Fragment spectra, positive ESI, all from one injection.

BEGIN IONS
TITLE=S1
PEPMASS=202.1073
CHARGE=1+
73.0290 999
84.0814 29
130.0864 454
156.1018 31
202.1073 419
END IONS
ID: Composition C9H16NO4+; not identified further. Class: Carboxylic acids and derivatives. Estimated probability 0.99. Elutes at 12.2 min.
Peak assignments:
  202.1073 C9H16NO4+ (precursor)
  130.0864 C6H12NO2+ (loss of C3H4O2)
  73.0290 C3H5O2+

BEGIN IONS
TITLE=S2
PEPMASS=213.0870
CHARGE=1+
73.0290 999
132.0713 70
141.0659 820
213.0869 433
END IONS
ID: Composition C9H13N2O4+; not identified further. Estimated probability 0.98. Elutes at 12.2 min.
Peak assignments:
  213.0869 C9H13N2O4+ (precursor)
  141.0659 C6H9N2O2+ (loss of C3H4O2)
  73.0290 C3H5O2+

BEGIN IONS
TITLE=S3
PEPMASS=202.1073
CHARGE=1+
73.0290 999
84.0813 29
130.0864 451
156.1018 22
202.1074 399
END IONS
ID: Composition C9H16NO4+; not identified further. Class: Carboxylic acids and derivatives. Estimated probability 0.99. Elutes at 12.3 min.
Peak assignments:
  202.1074 C9H16NO4+ (precursor)
  130.0864 C6H12NO2+ (loss of C3H4O2)
  73.0290 C3H5O2+

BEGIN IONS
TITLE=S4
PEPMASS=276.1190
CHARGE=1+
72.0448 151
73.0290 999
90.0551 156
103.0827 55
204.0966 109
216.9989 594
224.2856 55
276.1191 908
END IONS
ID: Composition C10H18N3O6+; not identified further. Estimated probability 0.96. Elutes at 12.3 min.
Peak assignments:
  276.1191 C10H18N3O6+ (precursor)
  90.0551 C3H8NO2+
  73.0290 C3H5O2+
  72.0448 C3H6NO+

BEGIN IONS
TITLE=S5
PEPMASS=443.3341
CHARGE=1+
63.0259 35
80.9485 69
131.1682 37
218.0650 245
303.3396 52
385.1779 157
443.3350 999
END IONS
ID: No confident match or formula. Elutes at 12.3 min.

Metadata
Source given for the study: environmental samples
Instrument: Q Exactive
Material: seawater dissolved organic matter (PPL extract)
Method: LC-MS/MS positive mode, Q Exactive
Setting: shipboard incubation experiment
Study: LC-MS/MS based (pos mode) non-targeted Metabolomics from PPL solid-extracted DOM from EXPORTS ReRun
